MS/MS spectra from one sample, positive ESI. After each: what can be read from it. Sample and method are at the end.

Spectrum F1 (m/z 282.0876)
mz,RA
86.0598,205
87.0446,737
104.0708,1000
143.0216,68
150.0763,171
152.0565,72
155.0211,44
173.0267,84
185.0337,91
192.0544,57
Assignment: Level 4: C15H12N3O3+. Observed at 0.2 min.

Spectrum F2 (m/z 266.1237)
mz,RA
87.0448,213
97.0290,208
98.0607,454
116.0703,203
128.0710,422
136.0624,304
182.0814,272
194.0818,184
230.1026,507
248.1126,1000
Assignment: Ion formula C10H20NO7+; adduct and structure open. Likely class: Carboxylic acids and derivatives. Observed at 0.2 min.

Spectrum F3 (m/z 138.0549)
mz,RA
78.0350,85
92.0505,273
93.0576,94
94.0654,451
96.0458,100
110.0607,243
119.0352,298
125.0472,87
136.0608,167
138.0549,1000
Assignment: Ion formula C7H8NO2+; adduct and structure open. Likely class: Pyridines and derivatives. Observed at 0.3 min.

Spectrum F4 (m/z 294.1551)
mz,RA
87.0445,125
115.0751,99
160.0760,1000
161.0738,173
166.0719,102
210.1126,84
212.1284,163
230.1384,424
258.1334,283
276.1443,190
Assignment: C12H24NO7+; most likely C12H23NO7 as [M+H]+. No structure assigned. Likely class: Carboxylic acids and derivatives. Observed at 0.4 min.

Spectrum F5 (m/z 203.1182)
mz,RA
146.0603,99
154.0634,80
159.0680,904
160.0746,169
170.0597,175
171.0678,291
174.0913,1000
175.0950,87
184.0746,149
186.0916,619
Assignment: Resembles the [M+H]+ spectrum of Tetrahydroharmine (COc1ccc2c3c([nH]c2c1)C(C)NCC3, m/z 217.1335); the precursor differs by -CH2. So [M+H]+ of C12H14N2O. Likely change: one CH2 fewer (demethylated form or lower homolog). The formula is firmer than the structure. Observed at 0.4 min.

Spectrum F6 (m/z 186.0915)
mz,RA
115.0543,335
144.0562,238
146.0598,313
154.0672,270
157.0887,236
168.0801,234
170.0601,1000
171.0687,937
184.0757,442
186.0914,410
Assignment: Precursor ion composition C12H12NO+; no structure assigned. Possibly an in-source product of F5. Observed at 0.5 min.

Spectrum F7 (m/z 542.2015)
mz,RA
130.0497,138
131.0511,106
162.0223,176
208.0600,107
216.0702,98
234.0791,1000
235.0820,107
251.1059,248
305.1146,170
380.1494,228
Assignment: C20H36N3O12S+; most likely C20H35N3O12S as [M+H]+. No structure assigned. Likely class: Carboxylic acids and derivatives. Observed at 0.5 min.

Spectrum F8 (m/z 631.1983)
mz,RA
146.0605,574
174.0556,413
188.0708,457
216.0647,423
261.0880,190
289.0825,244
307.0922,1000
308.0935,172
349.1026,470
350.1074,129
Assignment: C26H35N2O16+; most likely C26H34N2O16 as [M+H]+. No structure assigned. Observed at 0.6 min.
Structure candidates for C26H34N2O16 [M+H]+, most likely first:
O=C(O)CC(NC(=O)CC1C(=O)N(C2OC(CO)C(OC3OC(CO)C(O)C(O)C3O)C(O)C2O)c2ccccc21)C(=O)O: 0.10
O=C(O)CC(NC(=O)Cc1cn(C2OC(CO)C(O)C(O)C2OC2OC(CO)C(O)C(O)C2O)c2cccc(O)c12)C(=O)O (in silico): 0.03
not listed: 0.87

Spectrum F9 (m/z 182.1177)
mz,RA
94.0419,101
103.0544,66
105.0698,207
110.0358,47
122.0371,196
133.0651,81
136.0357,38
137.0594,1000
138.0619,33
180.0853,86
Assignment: Ion formula C10H16NO2+; adduct and structure open. Likely class: Phenols. Observed at 0.6 min.

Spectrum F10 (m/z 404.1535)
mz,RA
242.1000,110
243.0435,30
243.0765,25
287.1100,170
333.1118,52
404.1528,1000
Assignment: C15H27NNaO10+; most likely C15H27NO10 as [M+Na]+. No structure assigned. Observed at 0.7 min.
Structure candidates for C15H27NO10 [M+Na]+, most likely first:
CC(C)(COC1OC(CO)C(O)C(O)C1O)C(O)C(=O)NCCC(=O)O: 0.19
not listed: 0.81

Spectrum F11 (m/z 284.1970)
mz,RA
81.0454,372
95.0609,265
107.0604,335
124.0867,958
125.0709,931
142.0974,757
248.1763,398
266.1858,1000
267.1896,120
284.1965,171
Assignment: Ion formula C14H26N3O3+; adduct and structure open. Observed at 0.7 min.

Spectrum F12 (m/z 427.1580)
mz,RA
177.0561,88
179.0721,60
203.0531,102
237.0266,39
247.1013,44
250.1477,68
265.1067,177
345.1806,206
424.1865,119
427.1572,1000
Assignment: Unassigned. Observed at 1.0 min.

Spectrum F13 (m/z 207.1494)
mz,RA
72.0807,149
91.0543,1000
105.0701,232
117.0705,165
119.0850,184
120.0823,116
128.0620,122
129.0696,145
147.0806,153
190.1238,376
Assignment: C12H19N2O+; most likely C12H18N2O as [M+H]+. No structure assigned. Likely class: Benzene and substituted derivatives. Observed at 1.0 min.
Structure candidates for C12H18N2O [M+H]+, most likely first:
N-(4-aminobutyl)-2-phenylacetamide, NCCCCNC(=O)Cc1ccccc1 (in silico): 0.05
N-(2-aminoethyl)-4-phenylbutanamide, NCCNC(=O)CCCc1ccccc1: 0.05
not listed: 0.90

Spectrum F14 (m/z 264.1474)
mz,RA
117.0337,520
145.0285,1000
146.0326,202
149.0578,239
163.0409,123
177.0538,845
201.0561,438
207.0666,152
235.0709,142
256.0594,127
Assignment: No confident match or formula. Observed at 1.1 min.

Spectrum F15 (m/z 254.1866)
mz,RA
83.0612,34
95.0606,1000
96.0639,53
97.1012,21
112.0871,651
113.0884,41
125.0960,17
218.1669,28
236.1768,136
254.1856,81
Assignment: C13H24N3O2+; most likely C13H23N3O2 as [M+H]+. No structure assigned. Likely class: Fatty Acyls. Observed at 1.1 min.
Structure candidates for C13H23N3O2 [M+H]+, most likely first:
CCCCCC(O)CC(=O)NCCc1cnc[nH]1 (in silico): 0.13
not listed: 0.87

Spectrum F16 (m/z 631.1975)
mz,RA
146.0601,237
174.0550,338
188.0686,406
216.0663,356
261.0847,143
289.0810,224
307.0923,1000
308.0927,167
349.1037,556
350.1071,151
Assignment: C26H35N2O16+; most likely C26H34N2O16 as [M+H]+. No structure assigned. Observed at 1.2 min.
Structure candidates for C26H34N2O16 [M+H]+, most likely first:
O=C(O)CC(NC(=O)CC1C(=O)N(C2OC(CO)C(OC3OC(CO)C(O)C(O)C3O)C(O)C2O)c2ccccc21)C(=O)O: 0.10
O=C(O)CC(NC(=O)Cc1cn(C2OC(CO)C(O)C(O)C2OC2OC(CO)C(O)C(O)C2O)c2cccc(O)c12)C(=O)O (in silico): 0.03
not listed: 0.87

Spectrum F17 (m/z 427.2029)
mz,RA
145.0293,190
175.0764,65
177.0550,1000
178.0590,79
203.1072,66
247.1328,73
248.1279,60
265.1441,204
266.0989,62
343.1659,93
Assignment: Unassigned. Observed at 1.8 min.

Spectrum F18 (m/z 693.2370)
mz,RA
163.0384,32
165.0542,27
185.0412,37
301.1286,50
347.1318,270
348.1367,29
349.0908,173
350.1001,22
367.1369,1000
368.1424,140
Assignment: C31H42NaO16+; most likely C31H42O16 as [M+Na]+. No structure assigned. Observed at 2.0 min.

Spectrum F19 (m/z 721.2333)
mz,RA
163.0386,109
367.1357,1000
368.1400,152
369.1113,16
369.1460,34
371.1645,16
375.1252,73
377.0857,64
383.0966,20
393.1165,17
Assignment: C32H42NaO17+; most likely C32H42O17 as [M+Na]+. No structure assigned. Observed at 2.0 min.

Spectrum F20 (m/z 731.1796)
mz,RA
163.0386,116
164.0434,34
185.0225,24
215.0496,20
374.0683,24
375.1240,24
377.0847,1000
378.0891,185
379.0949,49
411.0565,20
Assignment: Ion formula C32H36NaO18+; adduct and structure open. Likely class: Organooxygen compounds. Observed at 2.1 min.

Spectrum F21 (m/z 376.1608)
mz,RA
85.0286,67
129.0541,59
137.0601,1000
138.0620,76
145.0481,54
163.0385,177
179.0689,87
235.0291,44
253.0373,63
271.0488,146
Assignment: C16H26NO9+; most likely C16H22O9 as [M+NH4]+. No structure assigned. Observed at 2.3 min.

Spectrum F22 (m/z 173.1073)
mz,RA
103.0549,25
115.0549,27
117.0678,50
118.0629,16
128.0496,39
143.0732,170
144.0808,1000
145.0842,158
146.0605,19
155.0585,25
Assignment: Ion formula C11H13N2+; adduct and structure open. Likely class: Indoles and derivatives. Observed at 2.3 min.

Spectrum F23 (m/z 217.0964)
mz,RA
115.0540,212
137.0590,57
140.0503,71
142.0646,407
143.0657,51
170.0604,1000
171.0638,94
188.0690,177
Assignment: C12H13N2O2+; most likely C12H12N2O2 as [M+H]+. No structure assigned. Observed at 2.5 min.
Structure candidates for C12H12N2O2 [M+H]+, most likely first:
2,3,4,5-tetrahydro-1H-pyrido[4,3-b]indole-6-carboxylic acid, O=C(O)c1cccc2c3c([nH]c12)CCNC3: 0.10
not listed: 0.90

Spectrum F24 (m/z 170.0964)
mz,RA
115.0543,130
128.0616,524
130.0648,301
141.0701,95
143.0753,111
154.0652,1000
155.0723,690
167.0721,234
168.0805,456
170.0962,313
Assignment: Ion formula C12H12N+; adduct and structure open. Observed at 2.9 min.

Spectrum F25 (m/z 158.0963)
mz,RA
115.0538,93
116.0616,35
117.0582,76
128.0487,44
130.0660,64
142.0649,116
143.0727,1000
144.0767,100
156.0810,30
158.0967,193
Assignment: Ion formula C11H12N+; adduct and structure open. Possibly formed in the source. Observed at 2.9 min.

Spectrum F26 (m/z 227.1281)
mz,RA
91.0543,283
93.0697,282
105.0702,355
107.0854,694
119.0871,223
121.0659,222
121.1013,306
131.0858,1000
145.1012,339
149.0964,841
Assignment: [M+H]+ of 12-hydroxyjasmonic acid (C12H18O4); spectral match. O=C(O)CC1CCC(=O)C1CC=CCCO. Compound class: Fatty Acyls. Observed at 3.1 min.

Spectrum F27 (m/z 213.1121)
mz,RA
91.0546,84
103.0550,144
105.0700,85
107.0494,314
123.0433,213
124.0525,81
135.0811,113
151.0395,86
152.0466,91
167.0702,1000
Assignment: C11H17O4+; most likely C11H16O4 as [M+H]+. No structure assigned. Likely class: Phenols. Observed at 3.1 min.

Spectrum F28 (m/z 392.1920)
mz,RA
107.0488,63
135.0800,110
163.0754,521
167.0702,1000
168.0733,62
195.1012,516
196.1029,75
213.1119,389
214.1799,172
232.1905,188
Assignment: Ion formula C17H30NO9+; adduct and structure open. Likely class: Organooxygen compounds. Observed at 3.1 min.

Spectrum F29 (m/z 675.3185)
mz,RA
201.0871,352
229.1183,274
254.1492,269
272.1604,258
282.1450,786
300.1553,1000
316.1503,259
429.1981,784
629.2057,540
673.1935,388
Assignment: C28H47N6O13+; most likely C28H46N6O13 as [M+H]+. No structure assigned. Likely class: Carboxylic acids and derivatives. Observed at 3.3 min.
Structure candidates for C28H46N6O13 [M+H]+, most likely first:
CC(=O)NC(C)C(=O)NC(CO)C(=O)NC(C(=O)NC(CCC(=O)O)C(=O)NC(C(=O)NC(CCC(=O)O)C(=O)O)C(C)C)C(C)C (in silico): 0.15
not listed: 0.85

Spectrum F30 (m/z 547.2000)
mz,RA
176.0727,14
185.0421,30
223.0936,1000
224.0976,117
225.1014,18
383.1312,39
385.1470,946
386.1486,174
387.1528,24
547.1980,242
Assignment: C22H36NaO14+; most likely C22H36O14 as [M+Na]+. No structure assigned. Observed at 3.3 min.

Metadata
Organism: Solanum lycopersicum
Mass spectrometer: maXis
Setting: Grocery Store
Treatment: fresh
Material: tomato fruit
Strain: cherry tomato
Extract: ethanol-water (19:1)
Organic: yes
Time: day 0
Method: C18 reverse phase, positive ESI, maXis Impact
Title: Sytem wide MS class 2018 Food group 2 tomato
Tags: tomato, food, GFOP
Repository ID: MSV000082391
